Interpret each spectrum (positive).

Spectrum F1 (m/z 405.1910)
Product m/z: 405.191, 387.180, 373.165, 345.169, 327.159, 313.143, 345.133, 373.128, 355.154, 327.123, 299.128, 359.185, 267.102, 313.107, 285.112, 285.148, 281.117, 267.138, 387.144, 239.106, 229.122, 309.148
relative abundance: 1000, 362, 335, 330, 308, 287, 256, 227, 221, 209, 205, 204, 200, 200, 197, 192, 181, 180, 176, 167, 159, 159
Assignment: The ion is C22H29O7+. Confidence 1.00. Observed at 450 s.
Annotated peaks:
  405.191 = C22H29O7+ (precursor)
  387.180 = C22H27O6+
  373.165 = C21H25O6+
  359.185 = C21H27O5+
  355.154 = C21H23O5+
  345.169 = C20H25O5+
  345.133 = C19H21O6+
  327.159 = C20H23O4+
  327.123 = C19H19O5+
  313.143 = C19H21O4+
  309.148 = C20H21O3+
  299.128 = C18H19O4+
  285.148 = C18H21O3+
  285.112 = C17H17O4+
  267.138 = C18H19O2+
  239.106 = C16H15O2+
  229.122 = C15H17O2+

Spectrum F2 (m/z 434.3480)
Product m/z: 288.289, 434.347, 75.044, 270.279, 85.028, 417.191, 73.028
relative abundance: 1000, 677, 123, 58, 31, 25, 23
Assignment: The ion is C23H48NO6+. Confidence 0.96. Observed at 451 s.
Annotated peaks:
  434.347 = C23H48NO6+ (precursor)
  288.289 = C17H38NO2+
  270.279 = C17H36NO+
  75.044 = C3H7O2+

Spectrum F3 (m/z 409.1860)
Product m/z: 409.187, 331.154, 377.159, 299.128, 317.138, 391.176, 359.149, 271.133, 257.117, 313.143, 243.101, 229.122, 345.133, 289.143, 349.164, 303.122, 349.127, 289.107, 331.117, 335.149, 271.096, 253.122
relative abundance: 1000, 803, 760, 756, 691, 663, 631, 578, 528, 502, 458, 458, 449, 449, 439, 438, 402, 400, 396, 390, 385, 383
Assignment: C21H29O8+; most likely C21H28O8 as [M+H]+. No structure assigned. Confidence 0.95. Observed at 446 s.
Annotated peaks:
  409.187 = C21H29O8+ (precursor)
  377.159 = C20H25O7+
  359.149 = C20H23O6+
  349.164 = C19H25O6+
  349.127 = C18H21O7+
  345.133 = C19H21O6+
  335.149 = C18H23O6+
  331.154 = C19H23O5+
  331.117 = C18H19O6+
  317.138 = C18H21O5+
  313.143 = C19H21O4+
  303.122 = C17H19O5+
  299.128 = C18H19O4+
  289.143 = C17H21O4+
  289.107 = C16H17O5+
  271.133 = C17H19O3+
  257.117 = C16H17O3+
  243.101 = C15H15O3+
  229.122 = C15H17O2+

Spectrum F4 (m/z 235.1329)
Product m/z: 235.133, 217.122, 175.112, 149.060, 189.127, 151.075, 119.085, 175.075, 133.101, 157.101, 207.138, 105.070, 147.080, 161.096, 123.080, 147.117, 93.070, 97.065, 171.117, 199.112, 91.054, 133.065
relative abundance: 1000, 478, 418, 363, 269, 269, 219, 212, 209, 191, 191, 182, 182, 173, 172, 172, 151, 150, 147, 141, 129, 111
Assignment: The ion is C14H19O3+. Confidence 1.00. Observed at 443 s.
Annotated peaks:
  235.133 = C14H19O3+ (precursor)
  217.122 = C14H17O2+
  207.138 = C13H19O2+
  199.112 = C14H15O+
  189.127 = C13H17O+
  175.112 = C12H15O+
  175.075 = C11H11O2+
  171.117 = C13H15+
  161.096 = C11H13O+
  157.101 = C12H13+
  151.075 = C9H11O2+
  149.060 = C9H9O2+
  147.117 = C11H15+
  147.080 = C10H11O+
  133.101 = C10H13+
  133.065 = C9H9O+
  123.080 = C8H11O+
  119.085 = C9H11+
  105.070 = C8H9+
  97.065 = C6H9O+
  93.070 = C7H9+
  91.054 = C7H7+

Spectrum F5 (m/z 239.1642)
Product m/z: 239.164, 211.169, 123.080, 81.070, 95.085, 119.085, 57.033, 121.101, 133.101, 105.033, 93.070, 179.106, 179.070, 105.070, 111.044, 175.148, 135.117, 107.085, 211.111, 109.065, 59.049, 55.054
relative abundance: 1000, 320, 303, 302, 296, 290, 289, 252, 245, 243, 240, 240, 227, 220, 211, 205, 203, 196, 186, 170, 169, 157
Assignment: The ion is C14H23O3+. Confidence 0.99. Observed at 445 s.
Annotated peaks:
  239.164 = C14H23O3+ (precursor)
  211.169 = C13H23O2+
  179.106 = C11H15O2+
  175.148 = C13H19+
  135.117 = C10H15+
  133.101 = C10H13+
  123.080 = C8H11O+
  121.101 = C9H13+
  119.085 = C9H11+
  111.044 = C6H7O2+
  109.065 = C7H9O+
  107.085 = C8H11+
  105.070 = C8H9+
  105.033 = C7H5O+
  95.085 = C7H11+
  93.070 = C7H9+
  81.070 = C6H9+
  59.049 = C3H7O+
  57.033 = C3H5O+
  55.054 = C4H7+

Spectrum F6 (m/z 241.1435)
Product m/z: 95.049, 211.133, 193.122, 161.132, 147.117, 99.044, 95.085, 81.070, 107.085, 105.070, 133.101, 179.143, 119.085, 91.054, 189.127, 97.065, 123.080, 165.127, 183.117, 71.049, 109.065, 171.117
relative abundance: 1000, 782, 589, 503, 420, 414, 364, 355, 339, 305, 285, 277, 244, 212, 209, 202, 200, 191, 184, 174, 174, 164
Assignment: The ion is C13H21O4+. Confidence 0.99. Observed at 448 s.
Annotated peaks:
  211.133 = C12H19O3+
  193.122 = C12H17O2+
  179.143 = C12H19O+
  165.127 = C11H17O+
  161.132 = C12H17+
  147.117 = C11H15+
  133.101 = C10H13+
  123.080 = C8H11O+
  119.085 = C9H11+
  109.065 = C7H9O+
  107.085 = C8H11+
  105.070 = C8H9+
  99.044 = C5H7O2+
  97.065 = C6H9O+
  95.085 = C7H11+
  95.049 = C6H7O+
  91.054 = C7H7+
  81.070 = C6H9+
  71.049 = C4H7O+

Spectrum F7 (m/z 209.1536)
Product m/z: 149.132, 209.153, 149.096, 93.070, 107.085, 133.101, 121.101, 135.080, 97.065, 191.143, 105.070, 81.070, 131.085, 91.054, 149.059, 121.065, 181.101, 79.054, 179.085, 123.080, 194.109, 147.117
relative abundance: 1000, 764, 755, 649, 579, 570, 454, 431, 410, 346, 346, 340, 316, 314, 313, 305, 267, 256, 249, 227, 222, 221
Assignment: The ion is C13H21O2+. Confidence 1.00. Observed at 449 s.
Annotated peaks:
  209.153 = C13H21O2+ (precursor)
  191.143 = C13H19O+
  149.132 = C11H17+
  149.096 = C10H13O+
  147.117 = C11H15+
  135.080 = C9H11O+
  133.101 = C10H13+
  131.085 = C10H11+
  123.080 = C8H11O+
  121.101 = C9H13+
  121.065 = C8H9O+
  107.085 = C8H11+
  105.070 = C8H9+
  97.065 = C6H9O+
  93.070 = C7H9+
  91.054 = C7H7+
  81.070 = C6H9+
  79.054 = C6H7+

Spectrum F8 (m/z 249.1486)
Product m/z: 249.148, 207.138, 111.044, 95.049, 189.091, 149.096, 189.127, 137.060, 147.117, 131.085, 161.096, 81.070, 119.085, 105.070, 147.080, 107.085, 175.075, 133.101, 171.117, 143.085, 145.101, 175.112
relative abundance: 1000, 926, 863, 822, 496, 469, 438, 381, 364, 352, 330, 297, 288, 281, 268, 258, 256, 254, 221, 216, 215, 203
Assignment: The ion is C15H21O3+. Confidence 1.00. Observed at 449 s.
Annotated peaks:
  249.148 = C15H21O3+ (precursor)
  207.138 = C13H19O2+
  189.127 = C13H17O+
  189.091 = C12H13O2+
  175.112 = C12H15O+
  175.075 = C11H11O2+
  171.117 = C13H15+
  161.096 = C11H13O+
  149.096 = C10H13O+
  147.117 = C11H15+
  147.080 = C10H11O+
  145.101 = C11H13+
  143.085 = C11H11+
  137.060 = C8H9O2+
  133.101 = C10H13+
  131.085 = C10H11+
  119.085 = C9H11+
  111.044 = C6H7O2+
  107.085 = C8H11+
  105.070 = C8H9+
  95.049 = C6H7O+
  81.070 = C6H9+

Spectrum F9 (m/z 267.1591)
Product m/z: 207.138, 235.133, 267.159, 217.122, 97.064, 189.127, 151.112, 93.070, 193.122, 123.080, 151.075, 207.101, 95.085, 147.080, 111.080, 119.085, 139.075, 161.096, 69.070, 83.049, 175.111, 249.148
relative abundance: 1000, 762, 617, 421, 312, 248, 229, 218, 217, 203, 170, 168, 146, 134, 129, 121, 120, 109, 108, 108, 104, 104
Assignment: The ion is C15H23O4+. Confidence 1.00. Observed at 451 s.
Annotated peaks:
  267.159 = C15H23O4+ (precursor)
  249.148 = C15H21O3+
  235.133 = C14H19O3+
  217.122 = C14H17O2+
  207.138 = C13H19O2+
  207.101 = C12H15O3+
  193.122 = C12H17O2+
  189.127 = C13H17O+
  175.111 = C12H15O+
  161.096 = C11H13O+
  151.112 = C10H15O+
  151.075 = C9H11O2+
  147.080 = C10H11O+
  139.075 = C8H11O2+
  123.080 = C8H11O+
  119.085 = C9H11+
  111.080 = C7H11O+
  97.064 = C6H9O+
  95.085 = C7H11+
  93.070 = C7H9+
  83.049 = C5H7O+
  69.070 = C5H9+

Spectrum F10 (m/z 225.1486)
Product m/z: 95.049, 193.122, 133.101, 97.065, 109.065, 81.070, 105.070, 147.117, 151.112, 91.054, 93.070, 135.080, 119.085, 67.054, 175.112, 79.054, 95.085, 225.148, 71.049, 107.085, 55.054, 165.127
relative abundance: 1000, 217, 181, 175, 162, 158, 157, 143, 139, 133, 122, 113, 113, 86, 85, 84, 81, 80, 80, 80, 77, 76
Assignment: C13H21O3+; most likely C13H20O3 as [M+H]+. No structure assigned. Confidence 0.80. Observed at 447 s.
Annotated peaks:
  225.148 = C13H21O3+ (precursor)
  193.122 = C12H17O2+
  175.112 = C12H15O+
  165.127 = C11H17O+
  151.112 = C10H15O+
  147.117 = C11H15+
  135.080 = C9H11O+
  133.101 = C10H13+
  119.085 = C9H11+
  109.065 = C7H9O+
  107.085 = C8H11+
  105.070 = C8H9+
  97.065 = C6H9O+
  95.085 = C7H11+
  95.049 = C6H7O+
  93.070 = C7H9+
  91.054 = C7H7+
  81.070 = C6H9+
  79.054 = C6H7+
  71.049 = C4H7O+
  67.054 = C5H7+
  55.054 = C4H7+

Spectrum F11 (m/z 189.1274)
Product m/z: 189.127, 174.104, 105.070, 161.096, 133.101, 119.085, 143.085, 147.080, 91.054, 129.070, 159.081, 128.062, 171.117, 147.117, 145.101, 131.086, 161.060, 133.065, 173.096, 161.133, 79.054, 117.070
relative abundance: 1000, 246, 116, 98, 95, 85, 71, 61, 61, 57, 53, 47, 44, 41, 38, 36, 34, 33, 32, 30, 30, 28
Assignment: The ion is C13H17O+. Confidence 1.00. Observed at 449 s.
Annotated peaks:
  189.127 = C13H17O+ (precursor)
  174.104 = C12H14O+•
  173.096 = C12H13O+
  171.117 = C13H15+
  161.133 = C12H17+
  161.096 = C11H13O+
  159.081 = C11H11O+
  147.117 = C11H15+
  147.080 = C10H11O+
  145.101 = C11H13+
  143.085 = C11H11+
  133.101 = C10H13+
  133.065 = C9H9O+
  131.086 = C10H11+
  129.070 = C10H9+
  128.062 = C10H8+•
  119.085 = C9H11+
  117.070 = C9H9+
  105.070 = C8H9+
  91.054 = C7H7+
  79.054 = C6H7+

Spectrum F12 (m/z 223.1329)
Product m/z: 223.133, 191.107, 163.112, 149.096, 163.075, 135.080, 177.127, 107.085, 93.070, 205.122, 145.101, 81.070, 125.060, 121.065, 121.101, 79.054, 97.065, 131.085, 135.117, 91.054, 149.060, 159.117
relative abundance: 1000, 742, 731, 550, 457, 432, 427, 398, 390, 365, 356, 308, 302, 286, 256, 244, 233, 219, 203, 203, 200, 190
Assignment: The ion is C13H19O3+. May be an in-source fragment. Confidence 1.00. Observed at 443 s.
Annotated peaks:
  223.133 = C13H19O3+ (precursor)
  205.122 = C13H17O2+
  191.107 = C12H15O2+
  177.127 = C12H17O+
  163.112 = C11H15O+
  163.075 = C10H11O2+
  159.117 = C12H15+
  149.096 = C10H13O+
  149.060 = C9H9O2+
  145.101 = C11H13+
  135.117 = C10H15+
  135.080 = C9H11O+
  131.085 = C10H11+
  125.060 = C7H9O2+
  121.101 = C9H13+
  121.065 = C8H9O+
  107.085 = C8H11+
  97.065 = C6H9O+
  93.070 = C7H9+
  91.054 = C7H7+
  81.070 = C6H9+
  79.054 = C6H7+

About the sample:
Instrument: Orbitrap Fusion Lumos
This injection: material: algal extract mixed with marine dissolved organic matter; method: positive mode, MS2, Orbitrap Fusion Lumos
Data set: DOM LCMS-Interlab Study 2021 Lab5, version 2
